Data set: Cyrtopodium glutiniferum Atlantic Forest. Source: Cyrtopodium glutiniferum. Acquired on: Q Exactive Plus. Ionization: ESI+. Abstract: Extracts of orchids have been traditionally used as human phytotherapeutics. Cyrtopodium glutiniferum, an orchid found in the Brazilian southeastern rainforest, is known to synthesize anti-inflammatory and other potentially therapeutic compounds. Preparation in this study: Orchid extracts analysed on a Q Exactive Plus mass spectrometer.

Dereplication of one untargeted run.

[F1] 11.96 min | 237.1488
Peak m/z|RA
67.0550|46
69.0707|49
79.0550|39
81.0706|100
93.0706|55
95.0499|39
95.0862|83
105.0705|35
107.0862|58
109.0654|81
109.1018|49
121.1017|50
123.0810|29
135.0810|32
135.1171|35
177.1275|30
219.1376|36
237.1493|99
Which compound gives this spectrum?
Ion formula C14H21O3+; adduct and structure open. Estimated probability 1.00.
Assigned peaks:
67.0550: C5H7+
69.0707: C5H9+
79.0550: C6H7+
81.0706: C6H9+
93.0706: C7H9+
95.0499: C6H7O+
95.0862: C7H11+
105.0705: C8H9+
107.0862: C8H11+
109.0654: C7H9O+
109.1018: C8H13+
121.1017: C9H13+
123.0810: C8H11O+
135.0810: C9H11O+
135.1171: C10H15+
177.1275: C12H17O+
237.1493: C14H21O3+ (precursor)

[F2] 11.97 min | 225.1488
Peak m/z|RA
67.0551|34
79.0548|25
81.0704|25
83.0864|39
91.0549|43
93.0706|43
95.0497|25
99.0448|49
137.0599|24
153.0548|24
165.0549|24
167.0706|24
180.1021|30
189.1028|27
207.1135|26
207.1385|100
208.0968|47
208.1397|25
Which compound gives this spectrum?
Ion formula C13H21O3+; adduct and structure open. Estimated probability 0.97.
Assigned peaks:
67.0551: C5H7+
79.0548: C6H7+
81.0704: C6H9+
83.0864: C6H11+
91.0549: C7H7+
93.0706: C7H9+
95.0497: C6H7O+
99.0448: C5H7O2+
137.0599: C8H9O2+
153.0548: C8H9O3+
167.0706: C9H11O3+
207.1385: C13H19O2+

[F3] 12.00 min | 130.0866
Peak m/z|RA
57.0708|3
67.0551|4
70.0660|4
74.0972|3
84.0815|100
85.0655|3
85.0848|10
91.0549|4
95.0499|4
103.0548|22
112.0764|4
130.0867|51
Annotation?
Likely formula C6H11NO2 ([M+H]+, ion C6H12NO2+). Estimated probability 0.91.
Assigned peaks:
67.0551: C5H7+
84.0815: C5H10N+
95.0499: C6H7O+
130.0867: C6H12NO2+ (precursor)

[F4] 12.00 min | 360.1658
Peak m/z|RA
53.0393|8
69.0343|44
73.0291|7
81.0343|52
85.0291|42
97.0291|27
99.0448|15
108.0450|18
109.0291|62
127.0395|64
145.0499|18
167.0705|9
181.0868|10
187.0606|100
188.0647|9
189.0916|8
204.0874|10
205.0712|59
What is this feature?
Likely formula C16H22O8 ([M+NH4]+, ion C16H26NO8+). Estimated probability 0.99.
Assigned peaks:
53.0393: C4H5+
69.0343: C4H5O+
73.0291: C3H5O2+
81.0343: C5H5O+
85.0291: C4H5O2+
97.0291: C5H5O2+
99.0448: C5H7O2+
109.0291: C6H5O2+
127.0395: C6H7O3+
145.0499: C6H9O4+
167.0705: C9H11O3+
181.0868: C10H13O3+
187.0606: C8H11O5+
189.0916: C12H13O2+
204.0874: C8H14NO5+
205.0712: C8H13O6+

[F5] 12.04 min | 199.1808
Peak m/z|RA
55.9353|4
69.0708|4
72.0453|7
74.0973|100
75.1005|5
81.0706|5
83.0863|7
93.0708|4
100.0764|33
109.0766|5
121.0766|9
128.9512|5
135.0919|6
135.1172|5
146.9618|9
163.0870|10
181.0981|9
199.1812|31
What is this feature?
Likely formula C11H22N2O ([M+H]+, ion C11H23N2O+). Class: Organic carbonic acids and derivatives. Estimated probability 0.95.
Assigned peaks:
72.0453: C3H6NO+
74.0973: C4H12N+
81.0706: C6H9+
83.0863: C6H11+
100.0764: C5H10NO+
109.0766: C6H9N2+
135.1172: C10H15+
199.1812: C11H23N2O+ (precursor)
Chance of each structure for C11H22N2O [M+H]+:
3-cyclohexyl-1,1-diethylurea, CCN(CC)C(=O)NC1CCCCC1 (16%)
3-(cyclopentylmethyl)-1,1-diethylurea, CCN(CC)C(=O)NCC1CCCC1 (5%)
other (79%)

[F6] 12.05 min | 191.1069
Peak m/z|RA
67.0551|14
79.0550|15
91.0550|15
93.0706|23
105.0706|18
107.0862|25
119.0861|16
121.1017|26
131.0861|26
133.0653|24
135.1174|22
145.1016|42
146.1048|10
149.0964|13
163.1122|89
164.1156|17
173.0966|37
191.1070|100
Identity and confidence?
Ion formula C12H15O2+; adduct and structure open. Possibly formed in the source. Estimated probability 1.00.
Assigned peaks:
67.0551: C5H7+
79.0550: C6H7+
91.0550: C7H7+
93.0706: C7H9+
105.0706: C8H9+
107.0862: C8H11+
119.0861: C9H11+
121.1017: C9H13+
131.0861: C10H11+
133.0653: C9H9O+
135.1174: C10H15+
145.1016: C11H13+
149.0964: C10H13O+
163.1122: C11H15O+
173.0966: C12H13O+
191.1070: C12H15O2+ (precursor)

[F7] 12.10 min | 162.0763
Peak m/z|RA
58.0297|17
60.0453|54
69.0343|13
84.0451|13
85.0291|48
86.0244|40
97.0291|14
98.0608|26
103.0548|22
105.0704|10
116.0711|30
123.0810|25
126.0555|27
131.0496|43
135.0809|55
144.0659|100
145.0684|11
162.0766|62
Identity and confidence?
Ion formula C6H12NO4+; adduct and structure open. Estimated probability 1.00.
Assigned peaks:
58.0297: C2H4NO+
60.0453: C2H6NO+
69.0343: C4H5O+
84.0451: C4H6NO+
85.0291: C4H5O2+
86.0244: C3H4NO2+
97.0291: C5H5O2+
98.0608: C5H8NO+
116.0711: C5H10NO2+
126.0555: C6H8NO2+
144.0659: C6H10NO3+
162.0766: C6H12NO4+ (precursor)

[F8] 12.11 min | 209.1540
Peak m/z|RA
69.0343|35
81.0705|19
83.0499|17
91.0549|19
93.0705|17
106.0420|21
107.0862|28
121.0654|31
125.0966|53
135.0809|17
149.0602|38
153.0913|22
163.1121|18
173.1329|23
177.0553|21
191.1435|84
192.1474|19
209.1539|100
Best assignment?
Likely formula C13H20O2 ([M+H]+, ion C13H21O2+). Estimated probability 0.90.
Assigned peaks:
69.0343: C4H5O+
81.0705: C6H9+
83.0499: C5H7O+
91.0549: C7H7+
93.0705: C7H9+
106.0420: C7H6O+•
107.0862: C8H11+
121.0654: C8H9O+
125.0966: C8H13O+
135.0809: C9H11O+
153.0913: C9H13O2+
163.1121: C11H15O+
173.1329: C13H17+
191.1435: C13H19O+
209.1539: C13H21O2+ (precursor)
